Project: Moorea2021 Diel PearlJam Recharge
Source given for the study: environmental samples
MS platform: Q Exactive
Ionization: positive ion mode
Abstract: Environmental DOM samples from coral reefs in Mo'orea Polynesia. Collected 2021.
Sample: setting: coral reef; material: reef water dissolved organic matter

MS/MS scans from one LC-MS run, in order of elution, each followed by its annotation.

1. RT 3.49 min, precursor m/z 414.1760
227.1066:20[C15H15O2+] 259.0962:19 269.1170:19[C17H17O3+] 273.1121:23[C16H17O4+] 287.0944:34 287.1240:34 297.1123:27[C18H17O4+] 305.1025:20[C16H17O6+] 315.0865:30[C17H15O6+ loss of C2H13NO3] 315.1231:65[C18H19O5+ loss of CH9NO4] 333.0969:47[C17H17O7+ loss of C2H11NO2] 333.1339:60[C18H21O6+ loss of CH7NO3] 343.1179:44[C19H19O6+ loss of H9NO3] 351.1064:29 351.1455:32 361.0912:48 361.1285:77[C19H21O7+ loss of 2 H2O + NH3] 379.1013:79 379.1397:100[C19H23O8+ loss of H2O + NH3] 397.1138:49 397.1515:33 414.1787:29[C19H28NO9+ precursor]
Annotation: Likely formula C19H24O9 ([M+NH4]+, ion C19H28NO9+).

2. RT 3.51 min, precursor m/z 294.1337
162.0921:1 188.1062:1 191.0939:2 202.1223:2 214.1227:1 216.1024:1 230.1178:18[C14H16NO2+ loss of CH2O2 + H2O] 234.1317:2 248.1282:10[C14H18NO3+ loss of CH2O2] 258.1120:3 276.1230:100[C15H18NO4+ loss of H2O] 277.1196:1 294.1330:64[C15H20NO5+ precursor]
Annotation: Ion formula C15H20NO5+; adduct and structure open.

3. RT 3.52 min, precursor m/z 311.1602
123.0803:11[C8H11O+] 131.0858:14[C10H11+] 138.0917:13[C8H12NO+] 149.0963:16[C10H13O+] 154.0502:36[C7H8NO3+] 159.0807:13[C11H11O+] 177.0915:12[C11H13O2+] 204.1388:14[C13H18NO+] 219.1017:11[C13H15O3+ loss of C2H8N2O2] 229.1232:13 238.1077:13[C12H16NO4+ loss of C3H7NO] 247.0981:14 248.1283:25[C14H18NO3+ loss of CH5NO2] 265.1171:12 265.1565:17 266.1392:14[C14H20NO4+ loss of CH3NO] 275.1322:11 276.1229:14[C15H18NO4+ loss of H2O + NH3] 293.1123:24 293.1493:47[C15H21N2O4+ loss of H2O] 294.1343:54[C15H20NO5+ loss of NH3] 311.1592:100[C15H23N2O5+ precursor]
Annotation: Ion formula C15H23N2O5+; adduct and structure open.

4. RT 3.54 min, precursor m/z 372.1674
87.0442:11[C4H7O2+] 89.0598:6[C4H9O2+] 103.0390:100[C4H7O3+] 103.0754:11[C5H11O2+] 131.0704:5[C6H11O3+] 133.0860:5[C6H13O3+] 147.0653:16[C6H11O4+] 191.0917:8[C8H15O5+] 235.1171:7[C10H19O6+] 245.1174:4[C15H17O3+] 273.1123:8[C16H17O4+ loss of CH9NO4] 279.1442:16[C12H23O7+ loss of C5H3NO] 291.0870:6[C15H15O6+ loss of C2H11NO2] 291.1232:9[C16H19O5+ loss of CH7NO3] 301.1077:5[C17H17O5+ loss of H9NO3] 309.1002:5 309.1591:8 319.0815:5 319.1181:13[C17H19O6+ loss of 2 H2O + NH3] 337.0917:11 337.1289:15[C17H21O7+ loss of H2O + NH3] 355.1416:8
Annotation: Likely formula C17H22O8 ([M+NH4]+, ion C17H26NO8+).

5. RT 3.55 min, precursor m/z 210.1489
81.0337:2[C5H5O+] 91.0542:1 99.0806:1[C6H11O+] 115.0754:1 117.0911:33[C6H13O2+ loss of C6H7N] 124.1121:2[C8H14N+ loss of C4H6O2] 135.1017:1 150.1277:3[C10H16N+ loss of C2H4O2] 164.1069:1 164.1436:1 175.1330:3 192.1383:7[C12H18NO+ loss of H2O] 193.1435:19 210.1489:100[C12H20NO2+ precursor]
Annotation: Ion formula C12H20NO2+; adduct and structure open.

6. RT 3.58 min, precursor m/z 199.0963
83.0493:3 83.0856:2 89.0598:11[C4H9O2+] 93.0699:2 95.0492:3 97.0649:2 99.0441:3 107.0856:2 109.0649:2 111.0441:100[C6H7O2+ loss of C4H8O2] 111.0801:2 113.0596:2 121.0648:2 121.1011:1 125.0597:2 139.0754:3 154.1228:23 155.0704:19[C8H11O3+ loss of C2H4O] 163.0757:2 171.1495:3 181.0860:3 199.0962:3[C10H15O4+ precursor]
Annotation: Ion formula C10H15O4+; adduct and structure open.

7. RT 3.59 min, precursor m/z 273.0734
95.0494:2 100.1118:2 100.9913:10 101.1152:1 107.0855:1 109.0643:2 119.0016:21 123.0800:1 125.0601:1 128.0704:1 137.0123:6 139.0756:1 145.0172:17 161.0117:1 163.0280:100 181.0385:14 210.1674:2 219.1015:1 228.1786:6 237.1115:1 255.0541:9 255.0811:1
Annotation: Unassigned.

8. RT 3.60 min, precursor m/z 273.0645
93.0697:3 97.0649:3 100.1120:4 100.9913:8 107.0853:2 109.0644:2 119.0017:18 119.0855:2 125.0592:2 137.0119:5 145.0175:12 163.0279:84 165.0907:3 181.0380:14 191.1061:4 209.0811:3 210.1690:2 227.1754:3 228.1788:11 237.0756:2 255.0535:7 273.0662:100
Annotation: No confident match or formula.

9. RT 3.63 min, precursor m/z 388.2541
87.0442:4[C4H7O2+] 89.0598:100[C4H9O2+] 131.0703:2 133.0860:70[C6H13O3+] 177.1122:19[C8H17O4+] 221.1386:3 239.1490:2 283.1752:4 327.2014:3 371.2279:29[C16H35O9+ loss of NH3]
Annotation: C16H34O9, seen as [M+NH4]+; assigned to Octaethylene glycol, OCCOCCOCCOCCOCCOCCOCCOCCO.
Structure candidates for C16H34O9 [M+NH4]+, most likely first: 92% Octaethylene glycol, OCCOCCOCCOCCOCCOCCOCCOCCO; 8% none of these

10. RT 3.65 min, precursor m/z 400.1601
99.0442:19[C5H7O2+] 227.1069:16[C15H15O2+] 229.1225:19[C15H17O2+] 245.1178:17[C15H17O3+] 255.1024:20[C16H15O3+] 257.1180:17[C16H17O3+] 259.0960:21[C15H15O4+] 273.1127:34[C16H17O4+] 301.1075:50[C17H17O5+ loss of CH9NO4] 301.1436:21 305.1021:16[C16H17O6+ loss of C2H9NO3] 319.0810:20[C16H15O7+ loss of C2H11NO2] 319.1181:55[C17H19O6+ loss of CH7NO3] 329.1026:24[C18H17O6+ loss of H9NO3] 329.1386:20 337.1298:29 347.1131:69[C18H19O7+ loss of 2 H2O + NH3] 347.1498:36 365.0861:20 365.1236:100[C18H21O8+ loss of H2O + NH3] 365.1617:25 383.1344:53[C18H23O9+ loss of NH3]
Annotation: Likely formula C18H22O9 ([M+NH4]+, ion C18H26NO9+).

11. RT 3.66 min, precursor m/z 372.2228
89.0598:17[C4H9O2+] 99.0442:100[C5H7O2+] 103.0391:5[C4H7O3+] 117.0548:6[C5H9O3+] 133.0860:10[C6H13O3+] 161.0811:7[C7H13O4+] 195.1228:12[C8H19O5+] 205.1070:19 231.1017:3 245.1172:5 273.1127:8 291.0867:5 291.1233:10 301.1077:4 309.0977:5 309.1342:4 319.1185:10 337.0925:9 337.1294:15 355.1396:8 355.1989:5 372.2179:21
Annotation: Likely formula C15H30O9 ([M+NH4]+, ion C15H34NO9+).

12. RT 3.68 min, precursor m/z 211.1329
81.0700:1 93.0700:6[C7H9+] 95.0492:71[C6H7O+] 95.0855:4 99.0441:100[C5H7O2+] 105.0699:1 107.0856:3 109.0648:25[C7H9O+] 109.1011:3 111.0804:3 123.0804:1 133.1012:7[C10H13+ loss of C2H6O3] 135.0804:14[C9H11O+ loss of C3H8O2] 151.1118:13[C10H15O+ loss of C2H4O2] 153.0910:32[C9H13O2+ loss of C3H6O] 169.1223:32[C10H17O2+ loss of C2H2O] 175.1118:3 193.1222:3 211.1328:7[C12H19O3+ precursor]
Annotation: Ion formula C12H19O3+; adduct and structure open.

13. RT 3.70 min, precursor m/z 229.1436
81.0701:2 93.0700:8[C7H9+] 95.0492:71[C6H7O+] 95.0857:6[C7H11+] 99.0442:100[C5H7O2+] 100.1120:3 101.1152:2 105.0699:2 107.0855:4 109.0649:29[C7H9O+] 109.1011:3 111.0805:5[C7H11O+] 123.0808:2 133.1013:8[C10H13+ loss of C2H8O4] 135.0806:16[C9H11O+ loss of C3H10O3] 151.1120:18[C10H15O+ loss of C2H6O3] 153.0911:34[C9H13O2+ loss of C3H8O2] 165.0914:2 169.1225:37[C10H17O2+ loss of C2H4O2] 175.1117:5[C12H15O+ loss of 3 H2O] 193.1225:5[C12H17O2+ loss of 2 H2O] 211.1330:14[C12H19O3+ loss of H2O]
Annotation: Likely formula C12H20O4 ([M+H]+, ion C12H21O4+).

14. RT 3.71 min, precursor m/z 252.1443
83.0493:5[C5H7O+] 89.0598:4[C4H9O2+] 101.0598:14[C5H9O2+] 107.0703:4[C4H11O3+] 111.0441:29[C6H7O2+] 129.0546:14[C6H9O3+] 147.0652:6[C6H11O4+] 155.0703:32[C8H11O3+ loss of C2H11NO3] 173.0809:76[C8H13O4+ loss of C2H9NO2] 199.0966:7[C10H15O4+ loss of 2 H2O + NH3] 217.1072:100[C10H17O5+ loss of H2O + NH3] 235.1180:3
Annotation: Ion formula C10H22NO6+; adduct and structure open.

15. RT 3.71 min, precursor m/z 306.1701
96.0809:10[C6H10N+] 97.0652:2[C6H9O+] 99.0443:2[C5H7O2+] 109.0648:2[C7H9O+] 119.0856:2[C9H11+] 143.0704:2[C7H11O3+] 179.1069:3[C11H15O2+] 205.0866:3[C12H13O3+] 207.1020:3[C12H15O3+ loss of C5H9NO] 225.0760:2 225.1123:3[C12H17O4+ loss of C5H7N] 228.1379:5[C15H18NO+ loss of C2H6O3] 253.1068:4 256.1335:9[C16H18NO2+ loss of CH6O2] 260.1658:6 262.1805:9[C16H24NO2+ loss of CO2] 271.0816:3 271.1168:4 274.1441:17[C16H20NO3+ loss of CH4O] 288.1244:9 288.1597:15[C17H22NO3+ loss of H2O] 306.1705:100[C17H24NO4+ precursor]
Annotation: Likely formula C17H23NO4 ([M+H]+, ion C17H24NO4+).

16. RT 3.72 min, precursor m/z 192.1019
91.0542:1 100.0757:3[C5H10NO+ loss of C6H4O] 108.0810:1 109.0649:1 119.0492:47[C8H7O+ loss of C3H7NO] 128.0193:1 149.0835:1 150.0915:2[C9H12NO+ loss of C2H2O] 174.0907:1 192.1021:100[C11H14NO2+ precursor]
Annotation: Ion formula C11H14NO2+; adduct and structure open.

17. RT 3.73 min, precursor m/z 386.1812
87.0444:14[C4H7O2+] 99.0442:100[C5H7O2+] 103.0392:13[C4H7O3+] 117.0547:16[C5H9O3+] 209.1654:13 210.1692:15 243.1016:13[C15H15O3+] 259.0975:17[C15H15O4+] 287.0921:19[C16H15O5+ loss of C2H13NO3] 287.1286:25[C17H19O4+ loss of CH9NO4] 305.1029:34[C16H17O6+ loss of C2H11NO2] 305.1395:27[C17H21O5+ loss of CH7NO3] 315.1237:18[C18H19O5+ loss of H9NO3] 323.1137:28[C16H19O7+ loss of C2H9NO] 323.2525:66 333.0974:27 333.1343:38[C18H21O6+ loss of 2 H2O + NH3] 341.2632:97 351.1084:52 351.1457:38 369.1149:31 369.1565:19
Annotation: Likely formula C18H24O8 ([M+NH4]+, ion C18H28NO8+).

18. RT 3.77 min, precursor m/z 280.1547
85.0286:100[C4H5O2+] 87.0442:4[C4H7O2+] 91.0545:7[C7H7+] 99.0440:3 111.0443:4 143.0494:3 144.1018:4 173.0815:8[C8H13O4+] 188.1072:4 207.0651:3 217.1069:13 220.0972:3 221.0811:11[C12H13O4+ loss of C3H9N] 230.1186:3 234.1117:7[C13H16NO3+ loss of C2H6O] 234.1855:2 244.1327:3 248.1293:3 262.1076:11 262.1439:14[C15H20NO3+ loss of H2O] 263.1385:3 280.1550:80[C15H22NO4+ precursor]
Annotation: Ion formula C15H22NO4+; adduct and structure open.

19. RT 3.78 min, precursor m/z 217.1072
83.0493:16[C5H7O+] 83.0857:2 85.0649:3 87.0443:2 89.0235:3 89.0598:9[C4H9O2+] 101.0598:15[C5H9O2+] 111.0442:54[C6H7O2+] 111.0805:5[C7H11O+] 113.0597:2 125.0598:10[C7H9O2+ loss of C3H8O3] 127.0754:5[C7H11O2+ loss of C3H6O3] 129.0547:22[C6H9O3+ loss of C4H8O2] 139.0755:6[C8H11O2+ loss of C2H6O3] 147.0651:1 155.0704:100[C8H11O3+ loss of C2H6O2] 157.0862:2 167.0703:5[C9H11O3+ loss of CH6O2] 173.0810:84[C8H13O4+ loss of C2H4O] 182.0894:2 199.0966:10[C10H15O4+ loss of H2O] 217.1074:71[C10H17O5+ precursor]
Annotation: Ion formula C10H17O5+; adduct and structure open.

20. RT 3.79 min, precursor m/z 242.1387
93.0700:3 96.0807:9[C6H10N+] 107.0853:3 114.0914:100[C6H12NO+] 136.0759:4[C8H10NO+] 137.0964:5[C9H13O+] 147.0808:3 165.0912:5[C10H13O2+ loss of C2H7NO2] 178.1224:3 179.1069:4[C11H15O2+ loss of CH5NO2] 182.0808:10[C9H12NO3+ loss of C3H8O] 196.0970:6[C10H14NO3+ loss of C2H6O] 206.1203:6 207.1020:6[C12H15O3+ loss of H2O + NH3] 210.0759:4 210.1125:5[C11H16NO3+ loss of CH4O] 214.1428:10 224.0718:4 224.0929:8 224.1275:12[C12H18NO3+ loss of H2O] 225.1124:6[C12H17O4+ loss of NH3] 242.1400:11[C12H20NO4+ precursor]
Annotation: Ion formula C12H20NO4+; adduct and structure open.
Structure candidates, most likely first: 17% 6-(5-carboxypentylamino)-6-oxohexanoic acid, O=C(O)CCCCCNC(=O)CCCCC(=O)O as [M+H-H2O]+; 5% 6-(2,7-dioxoazepan-1-yl)hexanoic acid, O=C(O)CCCCCN1C(=O)CCCCC1=O as [M+H]+; 78% none of these
